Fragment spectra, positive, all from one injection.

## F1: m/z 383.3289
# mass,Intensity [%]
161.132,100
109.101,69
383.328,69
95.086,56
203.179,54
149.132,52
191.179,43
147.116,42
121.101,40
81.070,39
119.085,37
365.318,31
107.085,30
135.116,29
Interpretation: The ion is C27H43O+. tR 1509 s.
Assigned peaks: 383.328: precursor; 365.318: C27H41+ (loss of H2O); 203.179: C15H23+; 191.179: C14H23+; 161.132: C12H17+; 149.132: C11H17+; 147.116: C11H15+; 135.116: C10H15+; 121.101: C9H13+; 119.085: C9H11+; 109.101: C8H13+; 107.085: C8H11+; 95.086: C7H11+; 81.070: C6H9+

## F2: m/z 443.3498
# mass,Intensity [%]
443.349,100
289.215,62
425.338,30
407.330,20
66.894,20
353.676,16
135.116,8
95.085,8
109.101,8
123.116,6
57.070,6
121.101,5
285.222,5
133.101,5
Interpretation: The ion is C29H47O3+. tR 1509 s.
Assigned peaks: 443.349: precursor; 425.338: C29H45O2+ (loss of H2O); 407.330: C29H43O+ (loss of 2 H2O); 289.215: C19H29O2+; 285.222: C20H29O+; 135.116: C10H15+; 133.101: C10H13+; 123.116: C9H15+; 121.101: C9H13+; 109.101: C8H13+; 95.085: C7H11+; 57.070: C4H9+

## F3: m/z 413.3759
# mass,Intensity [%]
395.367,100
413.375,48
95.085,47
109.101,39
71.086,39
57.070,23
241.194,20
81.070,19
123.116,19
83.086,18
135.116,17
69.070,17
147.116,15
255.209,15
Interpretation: The ion is C29H49O+. tR 1509 s.
Assigned peaks: 413.375: precursor; 395.367: C29H47+ (loss of H2O); 241.194: C18H25+; 147.116: C11H15+; 135.116: C10H15+; 123.116: C9H15+; 109.101: C8H13+; 95.085: C7H11+; 83.086: C6H11+; 81.070: C6H9+; 71.086: C5H11+; 69.070: C5H9+; 57.070: C4H9+

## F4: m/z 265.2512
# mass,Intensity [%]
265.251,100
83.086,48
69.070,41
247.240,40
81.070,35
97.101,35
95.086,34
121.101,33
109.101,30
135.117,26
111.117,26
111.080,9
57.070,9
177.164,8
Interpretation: The ion is C18H33O+. Class: Fatty Acyls. tR 1509 s.
Assigned peaks: 265.251: precursor; 247.240: C18H31+ (loss of H2O); 177.164: C13H21+ (loss of C5H12O); 135.117: C10H15+; 121.101: C9H13+; 111.117: C8H15+; 111.080: C7H11O+; 109.101: C8H13+; 97.101: C7H13+; 95.086: C7H11+; 83.086: C6H11+; 81.070: C6H9+; 69.070: C5H9+; 57.070: C4H9+

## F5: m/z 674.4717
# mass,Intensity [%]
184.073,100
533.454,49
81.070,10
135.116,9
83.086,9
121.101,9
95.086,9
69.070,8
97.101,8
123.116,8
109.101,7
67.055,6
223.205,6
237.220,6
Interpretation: The ion is C36H69NO8P+. tR 1510 s.
Assigned peaks: 533.454: C34H61O4+; 237.220: C16H29O+; 223.205: C15H27O+; 184.073: C5H15NO4P+; 135.116: C10H15+; 123.116: C9H15+; 121.101: C9H13+; 109.101: C8H13+; 97.101: C7H13+; 95.086: C7H11+; 83.086: C6H11+; 81.070: C6H9+; 69.070: C5H9+; 67.055: C5H7+

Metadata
Organism or sample type: Olleya marilimosa
Mass spectrometer: Q Exactive Plus
Study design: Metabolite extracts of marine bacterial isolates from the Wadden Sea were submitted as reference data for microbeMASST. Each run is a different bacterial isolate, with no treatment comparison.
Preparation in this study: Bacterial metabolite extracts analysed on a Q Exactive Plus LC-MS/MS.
Setting: Wadden Sea isolate
Material: bacterial metabolite extract
Dataset: microbeMASST submission MPI Bremen
